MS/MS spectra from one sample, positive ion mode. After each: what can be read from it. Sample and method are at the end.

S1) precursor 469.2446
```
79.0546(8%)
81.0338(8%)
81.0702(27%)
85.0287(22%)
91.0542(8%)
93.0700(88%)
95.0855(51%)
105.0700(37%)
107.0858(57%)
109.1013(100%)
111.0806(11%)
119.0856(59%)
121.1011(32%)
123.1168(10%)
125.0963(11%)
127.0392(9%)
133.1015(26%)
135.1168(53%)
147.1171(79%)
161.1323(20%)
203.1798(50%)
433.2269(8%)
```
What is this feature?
Ion formula C24H37O9+; adduct and structure open. RT = 3.5 min.
Annotated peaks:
203.1798 = C15H23+
161.1323 = C12H17+
147.1171 = C11H15+
135.1168 = C10H15+
133.1015 = C10H13+
127.0392 = C6H7O3+
125.0963 = C8H13O+
123.1168 = C9H15+
121.1011 = C9H13+
119.0856 = C9H11+
111.0806 = C7H11O+
109.1013 = C8H13+
107.0858 = C8H11+
105.0700 = C8H9+
95.0855 = C7H11+
93.0700 = C7H9+
91.0542 = C7H7+
85.0287 = C4H5O2+
81.0702 = C6H9+
81.0338 = C5H5O+
79.0546 = C6H7+

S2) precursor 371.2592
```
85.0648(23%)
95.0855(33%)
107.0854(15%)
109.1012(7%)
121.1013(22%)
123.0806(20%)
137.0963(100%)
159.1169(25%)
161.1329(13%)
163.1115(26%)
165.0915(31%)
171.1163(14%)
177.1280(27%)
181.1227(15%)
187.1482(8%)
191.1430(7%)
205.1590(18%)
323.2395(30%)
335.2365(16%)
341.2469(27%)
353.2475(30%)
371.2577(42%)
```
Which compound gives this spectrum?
Ion formula C24H35O3+; adduct and structure open. Likely class: Steroids and steroid derivatives. RT = 3.6 min.
Annotated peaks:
371.2577 = C24H35O3+ precursor
353.2475 = C24H33O2+
341.2469 = C23H33O2+
335.2365 = C24H31O+
205.1590 = C14H21O+
191.1430 = C13H19O+
187.1482 = C14H19+
181.1227 = C11H17O2+
177.1280 = C12H17O+
171.1163 = C13H15+
165.0915 = C10H13O2+
163.1115 = C11H15O+
161.1329 = C12H17+
159.1169 = C12H15+
137.0963 = C9H13O+
123.0806 = C8H11O+
121.1013 = C9H13+
109.1012 = C8H13+
107.0854 = C8H11+
95.0855 = C7H11+
85.0648 = C5H9O+

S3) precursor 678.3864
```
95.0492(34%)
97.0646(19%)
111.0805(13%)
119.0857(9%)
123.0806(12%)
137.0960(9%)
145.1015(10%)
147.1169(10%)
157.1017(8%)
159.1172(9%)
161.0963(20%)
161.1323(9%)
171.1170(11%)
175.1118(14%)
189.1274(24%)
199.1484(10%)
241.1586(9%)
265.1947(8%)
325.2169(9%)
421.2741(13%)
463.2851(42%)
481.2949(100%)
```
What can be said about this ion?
Level 3: related to the [M+NH4]+ ion of arvenin III, CC(C)(O)C=CC(=O)C(C)(O)C1C(O)CC2(C)C3CC=C4C(CC(OC5OC(CO)C(O)C(O)C5O)C(=O)C4(C)C)C3(C)C(=O)CC12C, with -H2O (-18.0106 Da). Ion formula C36H56NO11+. The scaffold is a hypothesis. RT = 3.7 min.
Annotated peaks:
481.2949 = C30H41O5+
325.2169 = C22H29O2+
241.1586 = C17H21O+
199.1484 = C15H19+
189.1274 = C13H17O+
175.1118 = C12H15O+
171.1170 = C13H15+
161.0963 = C11H13O+
159.1172 = C12H15+
157.1017 = C12H13+
147.1169 = C11H15+
145.1015 = C11H13+
137.0960 = C9H13O+
123.0806 = C8H11O+
119.0857 = C9H11+
111.0805 = C7H11O+
97.0646 = C6H9O+
95.0492 = C6H7O+

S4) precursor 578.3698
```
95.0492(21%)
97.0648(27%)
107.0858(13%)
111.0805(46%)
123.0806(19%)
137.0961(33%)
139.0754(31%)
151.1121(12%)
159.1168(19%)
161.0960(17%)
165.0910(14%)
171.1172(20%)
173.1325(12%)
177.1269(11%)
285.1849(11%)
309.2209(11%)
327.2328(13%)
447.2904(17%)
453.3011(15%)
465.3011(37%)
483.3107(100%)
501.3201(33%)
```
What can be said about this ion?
C32H48O8, [M+NH4]+: Cucurbitacin q1 or an isomer (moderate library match). CC(=O)OC(C)(C)C=CC(=O)C(C)(O)C1C(O)CC2(C)C3CC=C4C(CC(O)C(O)C4(C)C)C3(C)C(=O)CC12C. Compound class: Lipids and lipid-like molecules / Steroids and steroid derivatives. RT = 3.8 min.
Annotated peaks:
501.3201 = C30H45O6+
483.3107 = C30H43O5+
465.3011 = C30H41O4+
447.2904 = C30H39O3+
327.2328 = C22H31O2+
173.1325 = C13H17+
171.1172 = C13H15+
161.0960 = C11H13O+
159.1168 = C12H15+
151.1121 = C10H15O+
139.0754 = C8H11O2+
137.0961 = C9H13O+
123.0806 = C8H11O+
111.0805 = C7H11O+
107.0858 = C8H11+
97.0648 = C6H9O+
95.0492 = C6H7O+

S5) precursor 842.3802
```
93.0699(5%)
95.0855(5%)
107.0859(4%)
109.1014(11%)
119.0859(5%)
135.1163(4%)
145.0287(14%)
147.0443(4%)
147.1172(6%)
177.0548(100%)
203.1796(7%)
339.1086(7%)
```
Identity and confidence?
Likely formula C40H56O18 ([M+NH4]+, ion C40H60NO18+). RT = 3.8 min.
Annotated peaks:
339.1086 = C16H19O8+
203.1796 = C15H23+
177.0548 = C10H9O3+
147.1172 = C11H15+
147.0443 = C9H7O2+
145.0287 = C9H5O2+
119.0859 = C9H11+
109.1014 = C8H13+
95.0855 = C7H11+
93.0699 = C7H9+

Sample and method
Sample origin: Cucumis melo
MS platform: Q Exactive
Treatment: uninoculated control
Material: stem 5
Title: bacterized plants
